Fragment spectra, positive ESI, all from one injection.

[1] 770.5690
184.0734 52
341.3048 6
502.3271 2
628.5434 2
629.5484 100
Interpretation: Ion formula C43H81NO8P+; adduct and structure open. Likely class: Glycerophospholipids. Confidence 1.00. RT 435 s.
Assigned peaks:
  629.5484: C41H73O4+ (loss of C2H8NO4P)
  341.3048: C21H41O3+
  184.0734: C5H15NO4P+

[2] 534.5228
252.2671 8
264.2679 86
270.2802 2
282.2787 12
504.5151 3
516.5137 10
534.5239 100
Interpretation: Ion formula C35H68NO2+; adduct and structure open. Likely class: Sphingolipids. Confidence 1.00. RT 424 s.
Assigned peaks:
  534.5239: precursor
  516.5137: C35H66NO+ (loss of H2O)
  282.2787: C18H36NO+
  264.2679: C18H34N+
  252.2671: C17H34N+

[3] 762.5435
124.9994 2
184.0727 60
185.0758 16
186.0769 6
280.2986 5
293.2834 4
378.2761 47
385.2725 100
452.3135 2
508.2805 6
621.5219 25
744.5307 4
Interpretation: Ion formula C44H77NO7P+; adduct and structure open. Likely class: Glycerophospholipids. Confidence 1.00. RT 409 s.
Assigned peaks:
  621.5219: C42H69O3+ (loss of C2H8NO4P)
  508.2805: C27H43NO6P+
  280.2986: C19H38N+
  184.0727: C5H15NO4P+

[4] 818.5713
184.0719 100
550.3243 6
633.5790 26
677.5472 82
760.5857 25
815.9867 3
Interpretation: Ion formula C47H81NO8P+; adduct and structure open. Likely class: Glycerophospholipids. Confidence 0.96. RT 417 s.
Assigned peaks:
  633.5790: C41H77O4+ (loss of C6H4NO4P)
  184.0719: C5H15NO4P+

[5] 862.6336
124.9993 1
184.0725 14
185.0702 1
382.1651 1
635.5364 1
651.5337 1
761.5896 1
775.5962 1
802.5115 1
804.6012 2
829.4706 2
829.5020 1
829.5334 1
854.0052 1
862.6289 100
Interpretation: phosphatidylcholine; PC 42:6; C50H88NO8P; [M+H]+. RT 426 s.
Assigned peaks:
  862.6289: precursor
  804.6012: C48H85O7P+•
  775.5962: C47H84O6P+ (loss of C3H5NO2)
  382.1651: C22H24NO5+
  184.0725: C5H15NO4P+
  124.9993: C2H6O4P+

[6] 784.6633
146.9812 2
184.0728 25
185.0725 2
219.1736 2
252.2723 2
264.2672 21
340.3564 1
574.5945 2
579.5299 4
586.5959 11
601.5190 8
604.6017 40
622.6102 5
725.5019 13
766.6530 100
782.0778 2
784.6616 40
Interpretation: C46H90NO8+; most likely C46H89NO8 as [M+H]+. No structure assigned. Likely class: Sphingolipids. Confidence 0.98. RT 471 s.
Assigned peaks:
  784.6616: precursor
  766.6530: C46H88NO7+ (loss of H2O)
  622.6102: C40H80NO3+ (loss of C6H10O5)
  604.6017: C40H78NO2+ (loss of C6H12O6)
  264.2672: C18H34N+
  184.0728: C9H12O4+•

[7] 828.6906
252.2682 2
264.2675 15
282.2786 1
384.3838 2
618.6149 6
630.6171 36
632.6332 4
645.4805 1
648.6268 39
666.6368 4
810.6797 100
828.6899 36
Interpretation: C48H94NO9+; most likely C48H93NO9 as [M+H]+. No structure assigned. Likely class: Sphingolipids. Confidence 1.00. RT 490 s.
Assigned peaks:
  828.6899: precursor
  810.6797: C48H92NO8+ (loss of H2O)
  648.6268: C42H82NO3+ (loss of C6H12O6)
  632.6332: C42H82NO2+ (loss of C6H12O7)
  630.6171: C42H80NO2+ (loss of C6H14O7)
  618.6149: C41H80NO2+
  264.2675: C18H34N+

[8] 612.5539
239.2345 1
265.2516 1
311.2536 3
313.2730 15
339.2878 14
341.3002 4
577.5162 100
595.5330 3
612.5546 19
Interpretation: C37H74NO5+; most likely C37H70O5 as [M+NH4]+. No structure assigned. Likely class: Glycerolipids. Confidence 0.97. RT 481 s.
Assigned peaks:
  612.5546: precursor
  577.5162: C37H69O4+ (loss of H2O + NH3)
  339.2878: C21H39O3+
  313.2730: C19H37O3+

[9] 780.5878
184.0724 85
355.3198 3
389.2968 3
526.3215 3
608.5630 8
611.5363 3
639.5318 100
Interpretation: Ion formula probably C45H83NO7P+. This ion alone may not settle the call. Confidence 0.54. RT 408 s.
Assigned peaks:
  184.0724: C5H15NO4P+

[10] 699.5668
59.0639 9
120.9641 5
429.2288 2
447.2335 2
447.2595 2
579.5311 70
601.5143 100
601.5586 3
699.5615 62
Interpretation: Ion formula C43H75N2O5+; adduct and structure open. This ion alone may not settle the call. Confidence 0.91. RT 448 s.
Assigned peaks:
  699.5615: precursor
  601.5143: C39H69O4+ (loss of C4H6N2O)
  579.5311: C37H71O4+ (loss of C6H4N2O)

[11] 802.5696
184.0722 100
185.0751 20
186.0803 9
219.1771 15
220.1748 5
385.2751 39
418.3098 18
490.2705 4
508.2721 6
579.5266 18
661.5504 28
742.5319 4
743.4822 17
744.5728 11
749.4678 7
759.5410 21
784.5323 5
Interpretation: Ion formula C47H81NO7P+; adduct and structure open. Likely class: Glycerophospholipids. Confidence 0.99. RT 435 s.
Assigned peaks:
  490.2705: C27H41NO5P+
  418.3098: C29H40NO+
  184.0722: C5H15NO4P+

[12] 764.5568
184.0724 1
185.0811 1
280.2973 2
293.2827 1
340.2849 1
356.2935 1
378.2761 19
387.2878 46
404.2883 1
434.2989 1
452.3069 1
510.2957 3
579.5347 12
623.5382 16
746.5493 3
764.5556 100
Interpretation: C44H79NO7P+; most likely C44H78NO7P as [M+H]+. No structure assigned. Likely class: Glycerophospholipids. Confidence 0.99. RT 419 s.
Assigned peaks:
  764.5556: precursor
  746.5493: C44H77NO6P+ (loss of H2O)
  623.5382: C42H71O3+ (loss of C2H8NO4P)
  579.5347: C37H71O4+ (loss of C7H8NO3P)
  510.2957: C27H45NO6P+
  387.2878: C25H39O3+

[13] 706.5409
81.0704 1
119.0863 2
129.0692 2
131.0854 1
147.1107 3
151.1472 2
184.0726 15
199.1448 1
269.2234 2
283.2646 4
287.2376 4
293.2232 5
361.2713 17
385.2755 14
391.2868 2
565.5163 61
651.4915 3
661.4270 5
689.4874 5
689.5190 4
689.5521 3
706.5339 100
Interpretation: Ion formula C38H77NO8P+; adduct and structure open. Likely class: Glycerophospholipids. Confidence 0.98. RT 422 s.
Assigned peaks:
  706.5339: precursor
  651.4915: C35H72O8P+ (loss of C3H5N)
  565.5163: C36H69O4+ (loss of C2H8NO4P)
  361.2713: C23H37O3+
  293.2232: C15H34O3P+
  287.2376: C20H31O+
  184.0726: C5H15NO4P+

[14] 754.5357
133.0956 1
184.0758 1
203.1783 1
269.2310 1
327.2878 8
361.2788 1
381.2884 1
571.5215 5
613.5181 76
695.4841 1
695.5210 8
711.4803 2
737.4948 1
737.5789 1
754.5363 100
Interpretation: Fragments are those of a phosphatidylethanolamine. Mass fits PE 37:4, C42H76NO8P, as [M+H]+. Only the total of carbons and double bonds is known. RT 394 s.
Assigned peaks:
  754.5363: precursor
  695.5210: C40H74NO6P+•
  613.5181: C40H69O4+ (loss of C2H8NO4P)
  571.5215: C35H72O3P+ (loss of C7H5NO5)
  327.2878: C20H39O3+

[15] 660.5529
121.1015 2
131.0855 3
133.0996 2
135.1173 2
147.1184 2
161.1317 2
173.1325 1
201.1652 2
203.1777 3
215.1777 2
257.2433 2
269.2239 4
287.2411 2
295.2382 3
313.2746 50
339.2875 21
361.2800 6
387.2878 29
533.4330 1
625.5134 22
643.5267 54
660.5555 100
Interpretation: C41H74NO5+; most likely C41H70O5 as [M+NH4]+. No structure assigned. Likely class: Glycerolipids. Confidence 0.99. RT 456 s.
Assigned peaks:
  660.5555: precursor
  643.5267: C41H71O5+ (loss of NH3)
  387.2878: C25H39O3+
  339.2875: C21H39O3+
  313.2746: C19H37O3+
  135.1173: C10H15+
  131.0855: C10H11+

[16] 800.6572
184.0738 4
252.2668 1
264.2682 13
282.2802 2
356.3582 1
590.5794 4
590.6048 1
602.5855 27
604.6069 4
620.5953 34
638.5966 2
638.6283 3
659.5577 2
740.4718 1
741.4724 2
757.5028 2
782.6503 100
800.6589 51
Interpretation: C46H90NO9+; most likely C46H89NO9 as [M+H]+. No structure assigned. Likely class: Fatty Acyls. Confidence 1.00. RT 461 s.
Assigned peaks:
  800.6589: precursor
  782.6503: C46H88NO8+ (loss of H2O)
  620.5953: C40H78NO3+ (loss of C6H12O6)
  602.5855: C40H76NO2+ (loss of C6H14O7)
  264.2682: C18H34N+

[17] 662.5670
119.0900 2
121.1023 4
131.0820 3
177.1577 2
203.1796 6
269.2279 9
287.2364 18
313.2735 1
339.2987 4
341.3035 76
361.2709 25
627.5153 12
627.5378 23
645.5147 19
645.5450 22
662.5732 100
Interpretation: diacylglycerol; DG 18:0_20:4; C41H72O5; [M+NH4]+. RT 479 s.
Assigned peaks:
  662.5732: precursor
  645.5450: C41H73O5+ (loss of NH3)
  361.2709: C23H37O3+
  341.3035: C21H41O3+
  287.2364: C20H31O+
  203.1796: C15H23+

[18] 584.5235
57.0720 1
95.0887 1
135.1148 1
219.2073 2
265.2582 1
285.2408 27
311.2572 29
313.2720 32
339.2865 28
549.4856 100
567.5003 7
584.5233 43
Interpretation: Fragments are those of a diacylglycerol. Mass fits DG 32:1, C35H66O5, as [M+NH4]+. RT 444 s.
Assigned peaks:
  584.5233: precursor
  549.4856: C35H65O4+ (loss of H2O + NH3)
  313.2720: C19H37O3+
  311.2572: C19H35O3+
  285.2408: C17H33O3+

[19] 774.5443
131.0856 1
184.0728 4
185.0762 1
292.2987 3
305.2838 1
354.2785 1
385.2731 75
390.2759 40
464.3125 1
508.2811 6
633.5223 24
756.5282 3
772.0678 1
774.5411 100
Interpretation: C45H77NO7P+; most likely C45H76NO7P as [M+H]+. No structure assigned. Likely class: Glycerophospholipids. Confidence 1.00. RT 397 s.
Assigned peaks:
  774.5411: precursor
  756.5282: C45H75NO6P+ (loss of H2O)
  633.5223: C43H69O3+ (loss of C2H8NO4P)
  508.2811: C27H43NO6P+
  390.2759: C20H41NO4P+
  385.2731: C25H37O3+
  292.2987: C20H38N+
  184.0728: C5H15NO4P+

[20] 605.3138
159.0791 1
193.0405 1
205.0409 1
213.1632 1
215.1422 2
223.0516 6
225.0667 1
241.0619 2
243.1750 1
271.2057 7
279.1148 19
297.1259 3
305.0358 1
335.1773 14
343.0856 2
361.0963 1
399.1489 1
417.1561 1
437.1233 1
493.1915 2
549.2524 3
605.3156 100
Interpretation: Putatively Bis (2,4-di-tert-butylphenyl) pentaerythritol diphosphite (C33H50O6P2, [M+H]+): CC(C)(C)c1ccc(OP2OCC3(CO2)COP(Oc2ccc(C(C)(C)C)cc2C(C)(C)C)OC3)c(C(C)(C)C)c1. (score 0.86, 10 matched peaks). RT 432 s.
Assigned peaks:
  605.3156: precursor
  335.1773: C19H28O3P+
  271.2057: C19H27O+
  243.1750: C17H23O+
  223.0516: C11H12O3P+
  215.1422: C15H19O+
  213.1632: C16H21+
  159.0791: C11H11O+

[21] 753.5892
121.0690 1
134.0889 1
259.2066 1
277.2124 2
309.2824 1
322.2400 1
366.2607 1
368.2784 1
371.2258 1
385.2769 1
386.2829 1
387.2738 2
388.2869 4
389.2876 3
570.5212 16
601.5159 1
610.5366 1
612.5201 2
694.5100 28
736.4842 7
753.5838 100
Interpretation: [M+Na]+ of SM 36:1;O2, C41H83N2O6P. Confidence 0.90. RT 391 s.
Assigned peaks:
  753.5838: precursor
  694.5100: C38H74NNaO6P+ (loss of C3H9N)

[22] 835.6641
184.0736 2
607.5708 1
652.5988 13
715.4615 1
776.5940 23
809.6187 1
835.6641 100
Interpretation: [M+Na]+ of SM 42:2;O2, C47H93N2O6P. Confidence 0.94. RT 469 s.
Assigned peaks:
  835.6641: precursor
  776.5940: C44H84NNaO6P+ (loss of C3H9N)

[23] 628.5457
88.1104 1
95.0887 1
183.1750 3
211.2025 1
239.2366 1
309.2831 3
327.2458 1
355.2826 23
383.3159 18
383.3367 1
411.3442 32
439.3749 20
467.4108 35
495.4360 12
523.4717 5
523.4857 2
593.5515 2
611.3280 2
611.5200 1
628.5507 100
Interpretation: Ion formula probably C37H74NO6+. RT 496 s.
Assigned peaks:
  628.5507: precursor
  523.4717: C33H63O4+ (loss of C4H11NO2)
  467.4108: C29H55O4+ (loss of C8H19NO2)
  439.3749: C27H51O4+ (loss of C10H23NO2)
  411.3442: C25H47O4+
  383.3159: C23H43O4+
  355.2826: C21H39O4+

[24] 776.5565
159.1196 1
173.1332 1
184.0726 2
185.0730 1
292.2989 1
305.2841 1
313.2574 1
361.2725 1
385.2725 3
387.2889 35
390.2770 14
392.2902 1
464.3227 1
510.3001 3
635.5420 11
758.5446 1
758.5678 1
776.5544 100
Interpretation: C45H79NO7P+; most likely C45H78NO7P as [M+H]+. No structure assigned. Likely class: Glycerophospholipids. Confidence 0.99. RT 412 s.
Assigned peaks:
  776.5544: precursor
  635.5420: C39H74NO3P+•
  387.2889: C25H39O3+
  184.0726: C5H15NO4P+

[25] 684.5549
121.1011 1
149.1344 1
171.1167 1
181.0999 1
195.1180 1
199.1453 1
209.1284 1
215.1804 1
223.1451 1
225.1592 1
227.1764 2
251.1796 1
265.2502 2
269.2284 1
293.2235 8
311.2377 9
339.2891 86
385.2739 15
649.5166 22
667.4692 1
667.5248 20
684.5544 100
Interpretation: diacylglycerol; DG 18:1_22:6; C43H70O5; [M+NH4]+. RT 451 s.
Assigned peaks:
  684.5544: precursor
  667.5248: C43H71O5+ (loss of NH3)
  649.5166: C43H69O4+ (loss of H2O + NH3)
  385.2739: C25H37O3+
  339.2891: C21H39O3+
  311.2377: C22H31O+

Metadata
Species: Rattus norvegicus
Material: isolated skeletal muscle mitochondria (gastrocnemius)
Method: positive mode
Treatment: rest (no exercise)
Strain: high capacity runner (HCR)
Dataset: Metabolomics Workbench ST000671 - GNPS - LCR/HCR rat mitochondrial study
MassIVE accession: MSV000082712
